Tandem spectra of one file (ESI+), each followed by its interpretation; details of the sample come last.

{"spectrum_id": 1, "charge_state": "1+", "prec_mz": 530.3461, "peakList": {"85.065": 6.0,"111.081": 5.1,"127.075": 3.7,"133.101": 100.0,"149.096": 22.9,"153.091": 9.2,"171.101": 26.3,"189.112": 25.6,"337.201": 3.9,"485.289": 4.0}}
Composition C31H48NO6+; not identified further. Eluted at 85 s. Energy setting: 25.
Peak assignments: 85.065: C5H9O+; 111.081: C7H11O+; 133.101: C10H13+; 149.096: C10H13O+; 153.091: C9H13O2+; 171.101: C9H15O3+; 189.112: C9H17O4+

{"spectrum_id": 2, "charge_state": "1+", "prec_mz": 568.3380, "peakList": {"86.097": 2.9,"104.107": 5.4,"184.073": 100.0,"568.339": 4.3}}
Lipid: LPC 22:6 (C30H50NO7P, [M+H]+). Eluted at 81 s. Energy setting: 25.
Peak assignments: 104.107: C5H14NO+; 184.073: C5H15NO4P+; 568.339: C30H51NO7P+ precursor

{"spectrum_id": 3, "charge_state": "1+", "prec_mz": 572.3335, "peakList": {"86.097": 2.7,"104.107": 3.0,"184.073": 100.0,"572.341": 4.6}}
Ion formula probably C29H51NO8P+. Eluted at 94 s. Energy setting: 25.
Peak assignments: 184.073: C5H15NO4P+; 572.341: C29H51NO8P+ precursor

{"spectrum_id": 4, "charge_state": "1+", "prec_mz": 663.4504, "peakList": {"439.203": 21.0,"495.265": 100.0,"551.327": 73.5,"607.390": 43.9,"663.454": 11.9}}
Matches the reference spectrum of Tris(2,4-di-tert-butylphenyl)phosphate. Formula C42H63O4P, ion [M+H]+, structure CC(C)(C)c1ccc(OP(=O)(Oc2ccc(C(C)(C)C)cc2C(C)(C)C)Oc2ccc(C(C)(C)C)cc2C(C)(C)C)c(C(C)(C)C)c1. Regioisomers cannot be ruled out by MS2. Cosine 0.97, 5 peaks. Eluted at 82 s. Energy setting: 25.
Peak assignments: 439.203: C26H32O4P+; 495.265: C30H40O4P+; 551.327: C34H48O4P+; 607.390: C38H56O4P+; 663.454: C42H64O4P+ precursor

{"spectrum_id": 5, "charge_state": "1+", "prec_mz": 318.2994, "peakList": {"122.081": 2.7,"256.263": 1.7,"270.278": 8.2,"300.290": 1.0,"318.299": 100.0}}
Composition C18H40NO3+; not identified further. Eluted at 89 s. Energy setting: 25.
Peak assignments: 122.081: C4H12NO3+; 256.263: C16H34NO+; 270.278: C17H36NO+; 300.290: C18H38NO2+; 318.299: C18H40NO3+ precursor

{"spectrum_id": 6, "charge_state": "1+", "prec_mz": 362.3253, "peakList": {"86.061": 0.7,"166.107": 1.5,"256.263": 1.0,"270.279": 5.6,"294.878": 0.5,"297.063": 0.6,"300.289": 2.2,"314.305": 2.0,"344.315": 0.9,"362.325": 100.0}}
Ion formula probably C20H44NO4+. Eluted at 83 s. Energy setting: 25.
Chance of each structure: 3-[2,3-dihydroxypropyl(tetradecyl)amino]propane-1,2-diol, CCCCCCCCCCCCCCN(CC(O)CO)CC(O)CO as [M+H]+ (8%); CCCCCCCCCCCCCC[N+](CO)(CCO)CC(O)CO as [M]+ (in silico) (6%); CCCCCCCCCCCCCC[N+](CCO)(CCO)CC(O)O as [M]+ (in silico) (5%); not listed (81%)
Peak assignments: 86.061: C4H8NO+; 166.107: C6H16NO4+; 256.263: C16H34NO+; 270.279: C17H36NO+; 300.289: C18H38NO2+; 314.305: C19H40NO2+; 344.315: C20H42NO3+; 362.325: C20H44NO4+ precursor

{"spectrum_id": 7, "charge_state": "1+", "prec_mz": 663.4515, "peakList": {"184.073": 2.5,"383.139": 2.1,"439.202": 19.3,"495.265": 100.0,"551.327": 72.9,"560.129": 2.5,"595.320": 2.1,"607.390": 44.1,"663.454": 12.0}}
[M+H]+ of Tris(2,4-di-tert-butylphenyl)phosphate (C42H63O4P); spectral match. CC(C)(C)c1ccc(OP(=O)(Oc2ccc(C(C)(C)C)cc2C(C)(C)C)Oc2ccc(C(C)(C)C)cc2C(C)(C)C)c(C(C)(C)C)c1. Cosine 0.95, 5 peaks. Eluted at 89 s. Energy setting: 25.
Peak assignments: 439.202: C26H32O4P+; 495.265: C30H40O4P+; 551.327: C34H48O4P+; 607.390: C38H56O4P+; 663.454: C42H64O4P+ precursor

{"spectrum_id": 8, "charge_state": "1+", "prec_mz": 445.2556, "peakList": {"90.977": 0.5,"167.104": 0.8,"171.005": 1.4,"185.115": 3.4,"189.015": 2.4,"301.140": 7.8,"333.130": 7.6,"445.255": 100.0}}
C24H38NaO6+; most likely C24H38O6 as [M+Na]+. No structure assigned. Eluted at 83 s. Energy setting: 25.
Peak assignments: 167.104: C8H16NaO2+; 185.115: C8H18NaO3+; 189.015: C8H6NaO4+; 301.140: C16H22NaO4+; 445.255: C24H38NaO6+ precursor

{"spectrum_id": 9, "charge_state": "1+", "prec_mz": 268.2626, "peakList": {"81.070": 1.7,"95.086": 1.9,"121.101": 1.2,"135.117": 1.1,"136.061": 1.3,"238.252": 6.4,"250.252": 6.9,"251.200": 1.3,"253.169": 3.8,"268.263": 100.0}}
Composition C17H34NO+; not identified further. Eluted at 92 s. Energy setting: 25.
Peak assignments: 81.070: C6H9+; 95.086: C7H11+; 121.101: C9H13+; 135.117: C10H15+; 238.252: C16H32N+; 250.252: C17H32N+; 268.263: C17H34NO+ precursor

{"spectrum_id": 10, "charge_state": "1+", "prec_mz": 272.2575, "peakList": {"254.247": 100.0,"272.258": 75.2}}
C16H34NO2+; most likely C16H33NO2 as [M+H]+. No structure assigned. Eluted at 80 s. Energy setting: 25.
Chance of each structure for C16H33NO2 [M+H]+: CCCCCCCCCCCCN1CCOC(O)C1 (in silico) (11%); not listed (89%)
Peak assignments: 254.247: C16H32NO+; 272.258: C16H34NO2+ precursor

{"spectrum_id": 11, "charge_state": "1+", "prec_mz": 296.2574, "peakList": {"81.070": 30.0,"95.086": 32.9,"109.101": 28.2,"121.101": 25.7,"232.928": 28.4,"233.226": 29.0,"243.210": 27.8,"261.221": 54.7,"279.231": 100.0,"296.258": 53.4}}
Composition C18H34NO2+; not identified further. Eluted at 86 s. Energy setting: 25.
Peak assignments: 81.070: C6H9+; 95.086: C7H11+; 109.101: C8H13+; 121.101: C9H13+; 233.226: C17H29+; 243.210: C18H27+; 261.221: C18H29O+; 279.231: C18H31O2+; 296.258: C18H34NO2+ precursor

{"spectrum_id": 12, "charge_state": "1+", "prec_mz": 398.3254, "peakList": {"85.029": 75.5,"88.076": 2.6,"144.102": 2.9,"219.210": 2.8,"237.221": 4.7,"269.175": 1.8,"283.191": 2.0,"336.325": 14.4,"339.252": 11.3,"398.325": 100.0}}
CAR 16:1, C23H43NO4, [M+H]+; acylcarnitine by its class-specific fragments. Eluted at 92 s. Energy setting: 25.
Peak assignments: 85.029: C4H5O2+; 237.221: C16H29O+; 339.252: C20H35O4+; 398.325: C23H44NO4+ precursor

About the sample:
Organism: Homo sapiens
Mass spectrometer: ABI Sciex 6600 TripleTOF
Study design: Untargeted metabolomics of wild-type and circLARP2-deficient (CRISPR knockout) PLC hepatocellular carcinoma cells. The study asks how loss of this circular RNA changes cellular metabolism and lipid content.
Sample: genotype: circLARP2 knockout; material: Cultured cells; strain: PLC/PRF/5 (PLC) hepatocellular carcinoma cell line; chromatography: HILIC; ACQUITY UPLC BEH Amide (100 x 2.1mm,1.7um)
Study: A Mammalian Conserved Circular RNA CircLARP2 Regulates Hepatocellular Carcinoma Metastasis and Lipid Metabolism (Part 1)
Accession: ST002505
